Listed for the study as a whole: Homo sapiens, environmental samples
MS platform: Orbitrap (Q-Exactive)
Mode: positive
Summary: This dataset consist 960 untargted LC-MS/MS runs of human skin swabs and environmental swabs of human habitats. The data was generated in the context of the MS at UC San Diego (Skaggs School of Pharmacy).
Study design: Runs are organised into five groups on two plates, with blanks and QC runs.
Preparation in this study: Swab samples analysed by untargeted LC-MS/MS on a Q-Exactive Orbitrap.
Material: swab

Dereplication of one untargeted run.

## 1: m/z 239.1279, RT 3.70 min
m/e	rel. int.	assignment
105.0338	100.0	C7H5O+
163.0752	94.4	C10H11O2+ loss of C3H8O2
164.0786	13.9
106.0371	9.4
95.0495	2.8
95.0859	1.5
91.0545	1.2
81.0702	1.2
89.0602	1.2
107.0856	1.1
Interpretation: C13H19O4+; most likely C13H18O4 as [M+H]+. No structure assigned. Class: Benzene and substituted derivatives. (p = 0.96)

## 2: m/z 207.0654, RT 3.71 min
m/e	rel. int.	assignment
207.0650	100.0	precursor
149.0596	38.8	C9H9O2+ loss of C2H2O2
179.0701	32.4	C10H11O3+ loss of CO
147.0439	23.6	C9H7O2+ loss of C2H4O2
121.0649	21.8	C8H9O+ loss of C3H2O3
164.0466	21.6	C9H8O3+•
177.0544	18.8	C10H9O3+ loss of CH2O
119.0492	16.8	C8H7O+ loss of C3H4O3
106.0416	14.8	C7H6O+•
151.0751	14.8	C9H11O2+ loss of C2O2
Interpretation: Composition C11H11O4+; not identified further. (p = 1.00).
Chance of each structure: 0.07 4-(hydroxymethyl)-5,7-dimethoxy-3H-2-benzofuran-1-one, COc1cc(OC)c2c(c1CO)COC2=O as [M+H-H2O]+ | 0.04 5,7-dimethoxy-1-benzofuran-2-carbaldehyde, COc1cc(OC)c2oc(C=O)cc2c1 as [M+H]+ | 0.89 not listed

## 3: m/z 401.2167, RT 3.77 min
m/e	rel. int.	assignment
83.0860	100.0	C6H11+
401.2166	85.0	precursor
125.0961	80.9	C8H13O+
175.0964	72.0	C8H15O4+
97.1016	65.2	C7H13+
189.1120	60.0	C9H17O4+
111.0807	56.2	C7H11O+
227.1274	38.8	C12H19O4+
213.1117	32.1	C11H17O4+
157.0858	24.5	C8H13O3+
Interpretation: Ion formula probably C20H33O8+. (p = 0.70)

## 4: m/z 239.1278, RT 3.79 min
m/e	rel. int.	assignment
105.0338	100.0	C7H5O+
163.0752	99.4	C10H11O2+ loss of C3H8O2
164.0786	13.4
106.0371	8.7
117.0911	4.4	C6H13O2+
95.0495	3.2
123.0441	2.5
91.0546	1.3
95.0859	1.2
79.0547	1.2
Interpretation: C13H19O4+; most likely C13H18O4 as [M+H]+. No structure assigned. Class: Benzene and substituted derivatives. (p = 0.97)

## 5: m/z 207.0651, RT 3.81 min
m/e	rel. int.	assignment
207.0650	100.0	precursor
149.0597	32.8	C9H9O2+ loss of C2H2O2
179.0701	30.7	C10H11O3+ loss of CO
164.0466	23.2	C9H8O3+•
147.0440	22.4	C9H7O2+ loss of C2H4O2
121.0649	21.8	C8H9O+ loss of C3H2O3
119.0493	18.5	C8H7O+ loss of C3H4O3
151.0753	16.7	C9H11O2+ loss of C2O2
177.0545	15.7	C10H9O3+ loss of CH2O
106.0416	12.7	C7H6O+•
Interpretation: Composition C11H11O4+; not identified further. (p = 1.00)

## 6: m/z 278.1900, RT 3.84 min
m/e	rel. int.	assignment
278.1899	100.0	precursor
233.1321	41.4	C18H17+ loss of C2H7N
91.0546	30.2	C7H7+ benzyl/tropylium
105.0701	26.8	C8H9+
117.0700	24.8	C9H9+
191.0853	13.6	C15H11+ loss of C5H13N
234.1354	10.1
155.0853	7.8	C12H11+
84.0813	7.2	C5H10N+
218.1088	6.5	C17H14+•
Interpretation: Level 2: Amitriptyline | C20H23N | [M+H]+ | CN(C)CCC=C1c2ccccc2CCc2ccccc21

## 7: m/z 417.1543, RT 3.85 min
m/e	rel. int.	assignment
167.0701	100.0	C9H11O3+
181.0494	59.6	C9H9O4+
191.0700	32.3	C11H11O3+
173.0598	20.4	C11H9O2+
125.0962	19.8	C8H13O+
227.1277	16.9	C12H19O4+
401.2171	16.0
213.1152	14.5
83.0861	13.0	C6H11+
99.0455	12.6
Interpretation: Composition C22H25O8+; not identified further. (p = 0.96)

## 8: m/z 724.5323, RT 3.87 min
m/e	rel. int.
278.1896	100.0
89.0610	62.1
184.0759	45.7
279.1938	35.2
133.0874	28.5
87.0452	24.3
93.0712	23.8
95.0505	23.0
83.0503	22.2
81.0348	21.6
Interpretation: Unassigned.

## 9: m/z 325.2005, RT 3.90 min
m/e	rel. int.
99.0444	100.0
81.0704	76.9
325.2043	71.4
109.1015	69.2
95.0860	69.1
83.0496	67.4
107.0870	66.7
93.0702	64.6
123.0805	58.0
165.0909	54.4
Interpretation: Unknown.

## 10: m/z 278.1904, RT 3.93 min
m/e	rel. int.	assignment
278.1899	100.0	precursor
233.1322	39.6	C18H17+ loss of C2H7N
91.0546	29.0	C7H7+ benzyl/tropylium
105.0701	25.4	C8H9+
117.0700	23.5	C9H9+
191.0852	12.8	C15H11+ loss of C5H13N
234.1355	9.8
155.0853	7.6	C12H11+
84.0813	6.5	C5H10N+
218.1087	5.8	C17H14+•
Interpretation: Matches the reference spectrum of Amitriptyline. Formula C20H23N, ion [M+H]+, structure CN(C)CCC=C1c2ccccc2CCc2ccccc21. (Benzenoids / Dibenzocycloheptenes) Co-elutes with 8, which gives this ion as a fragment: possibly formed in the source.

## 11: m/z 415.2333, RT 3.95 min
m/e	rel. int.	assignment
125.0961	100.0	C8H13O+
97.1015	84.5	C7H13+
189.1119	70.8	C9H17O4+
415.2327	50.0	precursor
227.1275	42.1	C12H19O4+
83.0860	24.3	C6H11+
107.0858	22.3	C8H11+
167.0701	18.8	C9H11O3+
171.1015	12.6	C9H15O3+
181.0493	11.0	C9H9O4+
Interpretation: Composition C21H35O8+; not identified further. (p = 0.94)

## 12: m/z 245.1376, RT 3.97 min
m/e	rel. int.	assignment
125.0962	100.0	C8H13O+
245.1377	90.6	precursor
189.1120	90.5	C9H17O4+ loss of C3H4O
97.1016	84.2	C7H13+
124.0870	52.2
107.0858	23.0	C8H11+
83.0860	19.5	C6H11+
171.1015	15.2	C9H15O3+ loss of C3H6O2
126.0996	13.3
190.1152	12.2
Interpretation: Composition C12H21O5+; not identified further. (p = 0.99)

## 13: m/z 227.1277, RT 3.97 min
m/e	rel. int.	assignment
227.1275	100.0	precursor
125.0961	42.9	C8H13O+
97.1016	32.7	C7H13+
189.1119	27.0	C9H17O4+ loss of C3H2
109.1014	25.3	C8H13+
107.0858	15.0	C8H11+
95.0859	12.4	C7H11+
81.0704	12.4	C6H9+
83.0861	11.5	C6H11+
93.0703	7.2	C7H9+
Interpretation: Composition C12H19O4+; not identified further. Possibly formed in the source. (p = 0.99)

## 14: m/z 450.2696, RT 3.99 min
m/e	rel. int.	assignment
245.1381	100.0	C12H21O5+
227.1275	78.7	C12H19O4+
189.1120	59.9	C9H17O4+
125.0962	45.5	C8H13O+
415.2322	35.0	C21H35O8+ loss of H2O + NH3
97.1015	25.3	C7H13+
397.2215	15.9	C21H33O7+ loss of 2 H2O + NH3
246.1414	15.7
171.1014	13.2	C9H15O3+
228.1309	12.1
Interpretation: Ion formula probably C21H40NO9+.

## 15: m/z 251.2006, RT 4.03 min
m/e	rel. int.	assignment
81.0704	100.0	C6H9+
95.0859	84.1	C7H11+
251.2006	68.1	precursor
107.0857	63.7	C8H11+
109.1014	59.5	C8H13+
99.0808	57.5	C6H11O+
121.1013	56.8	C9H13+
93.0703	53.3	C7H9+
119.0856	48.9	C9H11+
135.1167	43.9	C10H15+
Interpretation: Composition C16H27O2+; not identified further. (p = 1.00)

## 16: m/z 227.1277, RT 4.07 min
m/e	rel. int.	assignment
227.1273	100.0	precursor
109.1014	88.1	C8H13+
95.0859	86.2	C7H11+
97.1016	56.1	C7H13+
175.1479	53.9
83.0860	42.8	C6H11+
125.0961	42.3	C8H13O+
81.0704	41.8	C6H9+
189.1121	26.8	C9H17O4+ loss of C3H2
193.1585	25.5
Interpretation: Composition C12H19O4+; not identified further. Possibly formed in the source. (p = 0.99)

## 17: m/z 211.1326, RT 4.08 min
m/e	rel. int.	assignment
81.0340	100.0	C5H5O+
193.1221	96.2	C12H17O2+ loss of H2O
83.0860	55.5	C6H11+
95.0495	47.9	C6H7O+
211.1359	42.9
175.1115	41.1	C12H15O+ loss of 2 H2O
81.0704	32.7	C6H9+
133.1010	32.1	C10H13+ loss of C2H6O3
83.0496	31.9	C5H7O+
119.0857	31.5	C9H11+ loss of C3H8O3
Interpretation: Composition C12H19O3+; not identified further. (p = 1.00)

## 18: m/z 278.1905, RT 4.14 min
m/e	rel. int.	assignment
278.1900	100.0	precursor
233.1323	37.9	C18H17+ loss of C2H7N
91.0546	31.6	C7H7+
165.0697	26.6	C13H9+
105.0702	24.6	C8H9+
117.0700	21.9	C9H9+
191.0854	11.3	C15H11+ loss of C5H13N
166.0731	9.9
234.1356	9.6
242.1079	8.2
Interpretation: Composition C20H24N+; not identified further. Class: Dibenzocycloheptenes. (p = 1.00)

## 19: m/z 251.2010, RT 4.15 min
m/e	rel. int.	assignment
81.0704	100.0	C6H9+
93.0703	95.4	C7H9+
95.0859	94.7	C7H11+
121.1012	91.7	C9H13+
107.0857	90.6	C8H11+
251.2009	73.2	precursor
135.1167	64.4	C10H15+
109.1013	60.1	C8H13+
149.0960	47.2	C10H13O+
133.1009	43.7	C10H13+
Interpretation: Composition C16H27O2+; not identified further. (p = 1.00)

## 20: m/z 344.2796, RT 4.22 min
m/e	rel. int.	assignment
226.2161	100.0	C14H28NO+
240.2318	15.6	C15H30NO+
95.0859	8.8	C7H11+
177.1635	8.6	C13H21+
263.1998	7.9	C17H27O2+ loss of C2H11NO2
227.2198	7.3
121.1013	6.6	C9H13+
107.0857	6.4	C8H11+
109.1014	6.0	C8H13+
291.1947	5.9
Interpretation: Composition C19H38NO4+; not identified further. (p = 0.94)

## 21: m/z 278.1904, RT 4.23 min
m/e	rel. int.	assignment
278.1898	100.0	precursor
233.1322	40.4	C18H17+ loss of C2H7N
91.0546	30.3	C7H7+
117.0700	24.8	C9H9+
105.0701	23.6	C8H9+
191.0852	11.8	C15H11+ loss of C5H13N
149.0233	10.4
234.1357	9.3
95.0859	9.0
81.0704	8.8
Interpretation: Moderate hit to Amitriptyline, CN(C)CCC=C1c2ccccc2CCc2ccccc21; C20H23N as [M+H]+. The formula is firmer than the structure. (Dibenzocycloheptenes)

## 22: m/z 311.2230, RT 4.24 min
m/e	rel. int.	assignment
293.2104	100.0	C18H29O3+ loss of H2O
275.1999	74.1	C18H27O2+ loss of 2 H2O
95.0859	68.8	C7H11+
109.1014	64.2	C8H13+
81.0704	52.0	C6H9+
99.0808	49.2	C6H11O+
93.0703	43.4	C7H9+
151.1117	40.9	C10H15O+
107.0857	39.6	C8H11+
133.1011	38.4	C10H13+
Interpretation: Composition C18H31O4+; not identified further. (p = 1.00)

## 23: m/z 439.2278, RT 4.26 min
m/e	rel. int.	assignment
439.2283	100.0	precursor
211.0940	10.7	C9H16NaO4+
251.1253	9.2	C12H20NaO4+
267.1203	8.7	C12H20NaO5+
195.1022	6.6	C11H15O3+
109.1016	6.5	C8H13+
95.0859	6.2	C7H11+
99.0444	5.9	C5H7O2+
125.0961	5.9	C8H13O+
107.0869	5.6
Interpretation: C21H36NaO8+; most likely C21H36O8 as [M+Na]+. No structure assigned. (p = 0.96)

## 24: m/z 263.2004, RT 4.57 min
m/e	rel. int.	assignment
95.0860	100.0	C7H11+
111.0807	87.1	C7H11O+
81.0704	87.0	C6H9+
107.0857	72.4	C8H11+
109.1014	66.3	C8H13+
121.1013	55.7	C9H13+
135.1167	52.6	C10H15+
109.0652	50.1	C7H9O+
93.0702	48.8	C7H9+
133.1028	47.8
Interpretation: Composition C17H27O2+; not identified further. (p = 1.00)

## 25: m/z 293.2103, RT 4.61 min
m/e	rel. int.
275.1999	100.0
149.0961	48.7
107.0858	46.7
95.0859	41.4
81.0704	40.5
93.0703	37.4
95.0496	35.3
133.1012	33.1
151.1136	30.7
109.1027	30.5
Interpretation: No annotation.

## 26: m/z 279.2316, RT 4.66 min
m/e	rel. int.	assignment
95.0859	100.0	C7H11+
81.0704	84.0	C6H9+
109.1015	58.5	C8H13+
124.0757	54.0
121.1012	52.1	C9H13+
93.0703	45.8	C7H9+
149.0232	44.5
107.0858	43.2	C8H11+
135.1184	36.1
279.2356	35.6	precursor
Interpretation: Composition C18H31O2+; not identified further. (p = 1.00)

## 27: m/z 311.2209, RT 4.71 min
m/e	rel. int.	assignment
293.2102	100.0	C18H29O3+ loss of H2O
95.0859	95.9	C7H11+
81.0704	73.5	C6H9+
93.0703	61.8	C7H9+
275.1999	57.4	C18H27O2+ loss of 2 H2O
251.1999	56.4	C16H27O2+ loss of C2H4O2
99.0444	55.2	C5H7O2+
139.0751	47.8	C8H11O2+
109.1014	46.3	C8H13+
155.1449	36.7
Interpretation: Composition C18H31O4+; not identified further. (p = 1.00)

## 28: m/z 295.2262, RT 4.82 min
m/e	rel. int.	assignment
133.0647	100.0	C9H9O+
81.0704	16.6	C6H9+
277.2156	15.4	C18H29O2+ loss of H2O
95.0859	13.9	C7H11+
129.0546	13.3	C6H9O3+
109.1014	11.5	C8H13+
107.0857	10.7	C8H11+
121.1012	10.4	C9H13+
93.0702	10.1	C7H9+
135.1167	8.8	C10H15+
Interpretation: C18H31O3+; most likely C18H30O3 as [M+H]+. No structure assigned. (p = 0.91)

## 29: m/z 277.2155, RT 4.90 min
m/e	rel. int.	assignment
277.2159	100.0	precursor
95.0859	47.2	C7H11+
81.0704	46.6	C6H9+
93.0702	40.5	C7H9+
105.0701	39.3	C8H9+
107.0857	34.4	C8H11+
121.1012	32.2	C9H13+
119.0856	28.4	C9H11+
91.0546	28.2	C7H7+
135.1166	27.5	C10H15+
Interpretation: Composition C18H29O2+; not identified further. (p = 1.00)

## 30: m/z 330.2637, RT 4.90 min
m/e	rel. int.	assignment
81.0704	100.0	C6H9+
277.2157	90.5	C18H29O2+ loss of 2 H2O + NH3
109.1014	81.0	C8H13+
95.0859	72.9	C7H11+
173.1172	71.5	C9H17O3+
93.0702	66.7	C7H9+
119.0856	48.1	C9H11+
121.1012	47.2	C9H13+
107.0858	46.4	C8H11+
83.0860	43.0	C6H11+
Interpretation: C18H36NO4+; most likely C18H32O4 as [M+NH4]+. No structure assigned. (p = 0.95)

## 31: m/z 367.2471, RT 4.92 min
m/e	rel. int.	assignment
367.2457	100.0	precursor
293.2108	14.3	C18H29O3+ loss of C3H6O2
95.0859	11.5	C7H11+
275.2001	11.0	C18H27O2+ loss of C3H8O3
125.0962	10.6	C8H13O+
81.0704	9.3	C6H9+
107.0858	7.5	C8H11+
109.1015	7.1	C8H13+
93.0703	6.3	C7H9+
189.1117	5.7
Interpretation: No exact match. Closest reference: FA 18:2;O3 ([M+H-H2O]+ 311.2217), shifted by +56.0262 (+C3H4O). That gives C21H35O5+. The link is tentative.

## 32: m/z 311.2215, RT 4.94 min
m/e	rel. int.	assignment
95.0859	100.0	C7H11+
81.0704	87.8	C6H9+
109.1014	67.0	C8H13+
121.1012	64.9	C9H13+
93.0703	59.1	C7H9+
107.0858	51.4	C8H11+
135.1184	47.9
295.2314	46.9
293.2104	45.4	C18H29O3+ loss of H2O
277.2159	42.7
Interpretation: Composition C18H31O4+; not identified further. (p = 1.00)

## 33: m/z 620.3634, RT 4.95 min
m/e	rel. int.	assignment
227.1274	100.0	C12H19O4+
125.0961	70.0	C8H13O+
189.1120	55.3	C9H17O4+
415.2324	50.4	C21H35O8+
183.1015	40.5	C10H15O3+
397.2217	39.7	C21H33O7+
97.1016	35.5	C7H13+
89.0602	27.6	C4H9O2+
107.0870	23.9
153.0908	22.3	C9H13O2+
Interpretation: Composition C30H54NO12+; not identified further. (p = 0.99)

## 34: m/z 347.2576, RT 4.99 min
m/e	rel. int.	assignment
95.0859	100.0	C7H11+
107.0858	99.4	C8H11+
109.1014	95.4	C8H13+
135.1168	85.5	C10H15+
121.1012	84.5	C9H13+
147.1166	84.3	C11H15+
93.0703	80.1	C7H9+
81.0704	78.3	C6H9+
149.1323	58.8	C11H17+
203.1792	57.8	C15H23+
Interpretation: Composition C22H35O3+; not identified further. (p = 0.99)

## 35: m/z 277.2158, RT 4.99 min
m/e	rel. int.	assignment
277.2159	100.0	precursor
81.0704	56.2	C6H9+
95.0859	53.7	C7H11+
93.0703	50.3	C7H9+
107.0857	43.9	C8H11+
121.1012	40.5	C9H13+
135.1167	34.4	C10H15+
133.1011	28.9	C10H13+
105.0701	28.6	C8H9+
119.0857	28.2	C9H11+
Interpretation: Composition C18H29O2+; not identified further. (p = 1.00)

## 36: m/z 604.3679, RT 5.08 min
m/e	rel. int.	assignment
227.1275	100.0	C12H19O4+
125.0978	56.3
189.1149	56.1	C12H15NO+•
399.2371	50.8	C21H35O7+
97.1027	30.0
397.2216	29.6	C21H33O7+
569.3309	28.4	C30H49O10+ loss of H2O + NH3
109.1027	27.9
83.0506	26.6
415.2318	23.9	C21H35O8+
Interpretation: Composition C30H54NO11+; not identified further. (p = 0.98)

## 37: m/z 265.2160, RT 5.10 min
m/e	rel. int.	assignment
265.2157	100.0	precursor
111.0806	73.1	C7H11O+
95.0859	51.6	C7H11+
229.1947	50.0	C17H25+ loss of 2 H2O
109.1014	36.7	C8H13+
81.0704	36.6	C6H9+
247.2051	34.4	C17H27O+ loss of H2O
107.0857	31.7	C8H11+
123.1169	30.8	C9H15+
161.1322	30.5	C12H17+
Interpretation: Composition C17H29O2+; not identified further. (p = 1.00)

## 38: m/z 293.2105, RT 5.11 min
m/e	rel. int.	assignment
293.2104	100.0	precursor
151.1116	27.8	C10H15O+
277.2155	18.5
95.0859	17.5	C7H11+
95.0495	16.5	C6H7O+
81.0704	14.1	C6H9+
275.2002	11.0	C18H27O2+ loss of H2O
93.0702	9.4	C7H9+
109.1014	9.1	C8H13+
119.0856	8.5	C9H11+
Interpretation: Composition C18H29O3+; not identified further. Class: Fatty Acyls. (p = 1.00)
